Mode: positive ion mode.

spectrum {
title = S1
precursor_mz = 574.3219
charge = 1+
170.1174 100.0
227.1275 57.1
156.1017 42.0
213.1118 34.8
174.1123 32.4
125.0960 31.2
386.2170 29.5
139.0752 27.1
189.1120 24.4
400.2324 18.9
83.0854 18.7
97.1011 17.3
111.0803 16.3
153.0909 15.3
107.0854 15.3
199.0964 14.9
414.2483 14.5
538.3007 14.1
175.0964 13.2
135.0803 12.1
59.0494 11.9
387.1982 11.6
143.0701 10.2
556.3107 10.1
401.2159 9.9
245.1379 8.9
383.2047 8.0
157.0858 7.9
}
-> Likely formula C28H47NO11 ([M+H]+, ion C28H48NO11+). Likely class: Glycerolipids. Estimated probability 0.91. RT = 5.1 min.
Peaks: m/z 556.3107 C28H46NO10+ (loss of H2O); m/z 538.3007 C28H44NO9+ (loss of 2 H2O); m/z 414.2483 C21H36NO7+ (loss of C7H12O4); m/z 401.2159 C20H33O8+ (loss of C8H15NO3); m/z 400.2324 C20H34NO7+ (loss of C8H14O4); m/z 386.2170 C19H32NO7+ (loss of C9H16O4); m/z 383.2047 C20H31O7+ (loss of C8H17NO4); m/z 245.1379 C12H21O5+; m/z 227.1275 C12H19O4+; m/z 213.1118 C11H17O4+; m/z 199.0964 C10H15O4+; m/z 189.1120 C9H17O4+; m/z 175.0964 C8H15O4+; m/z 174.1123 C8H16NO3+; m/z 170.1174 C9H16NO2+; m/z 157.0858 C8H13O3+; m/z 156.1017 C8H14NO2+; m/z 153.0909 C9H13O2+; m/z 143.0701 C7H11O3+; m/z 139.0752 C8H11O2+; m/z 135.0803 C9H11O+; m/z 125.0960 C8H13O+; m/z 111.0803 C7H11O+; m/z 107.0854 C8H11+; m/z 97.1011 C7H13+; m/z 83.0854 C6H11+; m/z 59.0494 C3H7O+

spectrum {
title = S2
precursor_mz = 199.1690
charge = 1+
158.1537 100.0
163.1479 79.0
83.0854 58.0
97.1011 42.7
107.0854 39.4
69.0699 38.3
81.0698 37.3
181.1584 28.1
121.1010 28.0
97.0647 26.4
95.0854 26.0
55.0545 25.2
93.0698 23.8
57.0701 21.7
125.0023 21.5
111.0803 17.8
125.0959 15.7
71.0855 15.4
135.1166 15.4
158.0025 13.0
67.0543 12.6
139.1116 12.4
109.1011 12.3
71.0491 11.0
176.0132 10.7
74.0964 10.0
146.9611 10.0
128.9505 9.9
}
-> Putatively 5-Dodecanolide (C12H22O2, [M+H]+): CCCCCCCC1CCCC(=O)O1. Belongs to Organoheterocyclic compounds / Lactones. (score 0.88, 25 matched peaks). RT = 4.9 min.
Peaks: m/z 181.1584 C12H21O+ (loss of H2O); m/z 163.1479 C12H19+ (loss of 2 H2O); m/z 139.1116 C9H15O+ (loss of C3H8O); m/z 135.1166 C10H15+ (loss of C2H8O2); m/z 125.0959 C8H13O+ (loss of C4H10O); m/z 121.1010 C9H13+ (loss of C3H10O2); m/z 111.0803 C7H11O+ (loss of C5H12O); m/z 109.1011 C8H13+ (loss of C4H10O2); m/z 107.0854 C8H11+ (loss of C4H12O2); m/z 97.1011 C7H13+ (loss of C5H10O2); m/z 97.0647 C6H9O+ (loss of C6H14O); m/z 95.0854 C7H11+ (loss of C5H12O2); m/z 93.0698 C7H9+ (loss of C5H14O2); m/z 83.0854 C6H11+ (loss of C6H12O2); m/z 81.0698 C6H9+ (loss of C6H14O2); m/z 71.0855 C5H11+ (*CCCCC); m/z 69.0699 C5H9+ (loss of C7H14O2); m/z 67.0543 C5H7+ (loss of C7H16O2); m/z 57.0701 C4H9+ (*CCCC); m/z 55.0545 C4H7+ (loss of C8H16O2)

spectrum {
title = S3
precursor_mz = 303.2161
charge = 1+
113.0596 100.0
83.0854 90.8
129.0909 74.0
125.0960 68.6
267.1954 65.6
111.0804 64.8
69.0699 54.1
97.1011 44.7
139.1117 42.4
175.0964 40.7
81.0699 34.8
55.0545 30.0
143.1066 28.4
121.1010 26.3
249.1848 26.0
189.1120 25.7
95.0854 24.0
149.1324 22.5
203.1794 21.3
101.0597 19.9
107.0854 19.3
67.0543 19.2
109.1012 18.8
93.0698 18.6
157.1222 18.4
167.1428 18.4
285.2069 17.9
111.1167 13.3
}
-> Likely formula C16H30O5 ([M+H]+, ion C16H31O5+). Estimated probability 0.96. RT = 5.1 min.
Peaks: m/z 285.2069 C16H29O4+ (loss of H2O); m/z 267.1954 C16H27O3+ (loss of 2 H2O); m/z 249.1848 C16H25O2+ (loss of 3 H2O); m/z 203.1794 C15H23+ (loss of CH8O5); m/z 189.1120 C9H17O4+ (loss of C7H14O); m/z 175.0964 C8H15O4+ (loss of C8H16O); m/z 167.1428 C11H19O+ (loss of C5H12O4); m/z 157.1222 C9H17O2+ (loss of C7H14O3); m/z 149.1324 C11H17+ (loss of C5H14O5); m/z 143.1066 C8H15O2+ (loss of C8H16O3); m/z 139.1117 C9H15O+ (loss of C7H16O4); m/z 129.0909 C7H13O2+ (loss of C9H18O3); m/z 125.0960 C8H13O+ (loss of C8H18O4); m/z 121.1010 C9H13+ (loss of C7H18O5); m/z 113.0596 C6H9O2+ (loss of C10H22O3); m/z 111.1167 C8H15+ (loss of C8H16O5); m/z 111.0804 C7H11O+ (loss of C9H20O4); m/z 109.1012 C8H13+ (loss of C8H18O5); m/z 107.0854 C8H11+ (loss of C8H20O5); m/z 101.0597 C5H9O2+; m/z 97.1011 C7H13+; m/z 95.0854 C7H11+; m/z 93.0698 C7H9+; m/z 83.0854 C6H11+; m/z 81.0699 C6H9+; m/z 69.0699 C5H9+; m/z 67.0543 C5H7+; m/z 55.0545 C4H7+

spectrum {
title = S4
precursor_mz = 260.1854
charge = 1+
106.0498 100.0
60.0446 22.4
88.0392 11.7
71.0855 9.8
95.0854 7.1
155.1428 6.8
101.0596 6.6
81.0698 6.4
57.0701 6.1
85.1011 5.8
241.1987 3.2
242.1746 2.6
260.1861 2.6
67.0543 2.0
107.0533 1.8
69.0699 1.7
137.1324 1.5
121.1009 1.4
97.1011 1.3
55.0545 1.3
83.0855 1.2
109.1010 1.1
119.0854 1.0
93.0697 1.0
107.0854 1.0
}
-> Level 2: Ser-C10:0 | C13H25NO4 | [M+H]+ | CCCCCCCCCC(=O)NC(CO)C(=O)O. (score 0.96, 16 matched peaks). RT = 4.9 min.
Peaks: m/z 260.1861 C13H26NO4+ (precursor); m/z 242.1746 C13H24NO3+ (loss of H2O); m/z 155.1428 C10H19O+ (*C(=O)CCCCCCCCC); m/z 137.1324 C10H17+ (loss of C3H9NO4); m/z 106.0498 C3H8NO3+ (loss of C10H18O); m/z 97.1011 C7H13+ (loss of C6H13NO4); m/z 95.0854 C7H11+ (loss of C6H15NO4); m/z 88.0392 C3H6NO2+ (loss of C10H20O2); m/z 85.1011 C6H13+ (*CCCCCC); m/z 83.0855 C6H11+ (loss of C7H15NO4); m/z 81.0698 C6H9+ (loss of C7H17NO4); m/z 71.0855 C5H11+ (*CCCCC); m/z 69.0699 C5H9+ (loss of C8H17NO4); m/z 67.0543 C5H7+ (loss of C8H19NO4); m/z 60.0446 C2H6NO+; m/z 57.0701 C4H9+ (*CCCC); m/z 55.0545 C4H7+

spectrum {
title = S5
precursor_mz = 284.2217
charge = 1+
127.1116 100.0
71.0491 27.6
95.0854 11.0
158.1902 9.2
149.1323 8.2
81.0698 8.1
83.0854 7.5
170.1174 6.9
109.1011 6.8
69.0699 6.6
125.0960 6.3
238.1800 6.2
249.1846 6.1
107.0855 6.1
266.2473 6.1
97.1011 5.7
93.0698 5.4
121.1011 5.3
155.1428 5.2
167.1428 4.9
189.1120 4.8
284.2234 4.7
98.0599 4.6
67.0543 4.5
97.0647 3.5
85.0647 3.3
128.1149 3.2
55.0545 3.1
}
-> Composition C16H30NO3+; not identified further. Estimated probability 0.99. RT = 5.0 min.
Peaks: m/z 284.2234 C16H30NO3+ (precursor); m/z 249.1846 C16H25O2+ (loss of H2O + NH3); m/z 238.1800 C14H24NO2+ (loss of C2H6O); m/z 170.1174 C9H16NO2+ (loss of C7H14O); m/z 167.1428 C11H19O+ (loss of C5H11NO2); m/z 158.1902 C10H24N+ (loss of C6H6O3); m/z 155.1428 C10H19O+ (loss of C6H11NO2); m/z 149.1323 C11H17+ (loss of C5H13NO3); m/z 127.1116 C8H15O+ (loss of C8H15NO2); m/z 125.0960 C8H13O+ (loss of C8H17NO2); m/z 121.1011 C9H13+ (loss of C7H17NO3); m/z 109.1011 C8H13+ (loss of C8H17NO3); m/z 107.0855 C8H11+ (loss of C8H19NO3); m/z 98.0599 C5H8NO+ (loss of C11H22O2); m/z 97.1011 C7H13+ (loss of C9H17NO3); m/z 95.0854 C7H11+ (loss of C9H19NO3); m/z 93.0698 C7H9+ (loss of C9H21NO3); m/z 83.0854 C6H11+; m/z 81.0698 C6H9+; m/z 71.0491 C4H7O+; m/z 69.0699 C5H9+; m/z 67.0543 C5H7+

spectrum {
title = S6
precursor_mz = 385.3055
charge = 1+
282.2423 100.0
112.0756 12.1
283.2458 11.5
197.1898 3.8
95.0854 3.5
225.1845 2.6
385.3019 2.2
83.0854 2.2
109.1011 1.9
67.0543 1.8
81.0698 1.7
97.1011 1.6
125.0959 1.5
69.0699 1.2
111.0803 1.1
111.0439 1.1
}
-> Likely formula C21H40N2O4 ([M+H]+, ion C21H41N2O4+). Likely class: Carboxylic acids and derivatives. Estimated probability 0.74. RT = 5.0 min.
Peaks: m/z 385.3019 C21H41N2O4+ (precursor); m/z 282.2423 C17H32NO2+ (loss of C4H9NO2); m/z 112.0756 C6H10NO+

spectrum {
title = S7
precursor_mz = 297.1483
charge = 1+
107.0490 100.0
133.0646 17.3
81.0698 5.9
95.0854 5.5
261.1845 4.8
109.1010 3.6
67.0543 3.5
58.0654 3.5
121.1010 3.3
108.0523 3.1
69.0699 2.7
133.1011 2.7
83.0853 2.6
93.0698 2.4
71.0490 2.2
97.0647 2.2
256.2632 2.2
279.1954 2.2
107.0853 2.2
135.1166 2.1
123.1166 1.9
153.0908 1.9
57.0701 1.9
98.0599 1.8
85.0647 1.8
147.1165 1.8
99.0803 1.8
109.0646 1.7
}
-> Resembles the [M+H]+ spectrum of 1,7-bis(4-hydroxyphenyl)heptan-3-one (O=C(CCCCc1ccc(O)cc1)CCc1ccc(O)cc1, m/z 299.1642); the precursor differs by -H2. 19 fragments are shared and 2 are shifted. Ion C19H21O3+, neutral C19H20O3. Treat the relationship as a lead only. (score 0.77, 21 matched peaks). RT = 4.9 min.
Peaks: m/z 133.1011 C10H13+ (loss of C9H8O3); m/z 133.0646 C9H9O+ (loss of C10H12O2); m/z 121.1010 C9H13+ (loss of C10H8O3); m/z 109.1010 C8H13+ (loss of C11H8O3); m/z 109.0646 C7H9O+ (loss of C12H12O2); m/z 107.0853 C8H11+ (loss of C11H10O3); m/z 107.0490 C7H7O+ (loss of C12H14O2); m/z 97.0647 C6H9O+; m/z 95.0854 C7H11+; m/z 93.0698 C7H9+; m/z 83.0853 C6H11+; m/z 81.0698 C6H9+; m/z 71.0490 C4H7O+; m/z 69.0699 C5H9+; m/z 67.0543 C5H7+; m/z 57.0701 C4H9+

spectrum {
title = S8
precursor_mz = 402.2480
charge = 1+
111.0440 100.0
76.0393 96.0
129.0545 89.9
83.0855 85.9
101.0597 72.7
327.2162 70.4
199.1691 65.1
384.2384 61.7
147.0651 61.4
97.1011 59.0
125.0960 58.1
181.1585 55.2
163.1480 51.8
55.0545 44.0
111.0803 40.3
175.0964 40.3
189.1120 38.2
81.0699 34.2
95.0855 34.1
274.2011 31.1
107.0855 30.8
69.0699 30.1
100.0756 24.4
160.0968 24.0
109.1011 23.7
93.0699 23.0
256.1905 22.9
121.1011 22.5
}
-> Likely formula C20H35NO7 ([M+H]+, ion C20H36NO7+). Likely class: Carboxylic acids and derivatives. Estimated probability 0.99. RT = 5.1 min.
Possible structures for C20H35NO7 [M+H]+ (probability): O=C(O)CCCCC(=O)OCCCCCCCCCCCC(=O)NCC(=O)O (in silico): 0.18; something else: 0.82
Peaks: m/z 384.2384 C20H34NO6+ (loss of H2O); m/z 327.2162 C18H31O5+ (loss of C2H5NO2); m/z 274.2011 C14H28NO4+ (loss of C6H8O3); m/z 256.1905 C14H26NO3+ (loss of C6H10O4); m/z 199.1691 C12H23O2+; m/z 189.1120 C9H17O4+; m/z 181.1585 C12H21O+; m/z 175.0964 C8H15O4+; m/z 163.1480 C12H19+; m/z 160.0968 C7H14NO3+; m/z 147.0651 C6H11O4+; m/z 129.0545 C6H9O3+; m/z 125.0960 C8H13O+; m/z 121.1011 C9H13+; m/z 111.0803 C7H11O+; m/z 111.0440 C6H7O2+; m/z 109.1011 C8H13+; m/z 107.0855 C8H11+; m/z 101.0597 C5H9O2+; m/z 100.0756 C5H10NO+; m/z 97.1011 C7H13+; m/z 95.0855 C7H11+; m/z 93.0699 C7H9+; m/z 83.0855 C6H11+; m/z 81.0699 C6H9+; m/z 76.0393 C2H6NO2+; m/z 69.0699 C5H9+; m/z 55.0545 C4H7+

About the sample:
Source given for the study: built environment
Acquired on: Q Exactive
Study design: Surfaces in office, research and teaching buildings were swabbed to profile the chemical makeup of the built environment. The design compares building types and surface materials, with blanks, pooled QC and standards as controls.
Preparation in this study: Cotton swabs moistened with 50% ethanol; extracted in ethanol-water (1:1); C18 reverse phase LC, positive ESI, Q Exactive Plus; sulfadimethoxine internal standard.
Surface location: stair_handrail
Material: metal surface swab
Method: C18 positive ESI Q Exactive Plus
Extract: 50% ethanol
Setting: office building
Project: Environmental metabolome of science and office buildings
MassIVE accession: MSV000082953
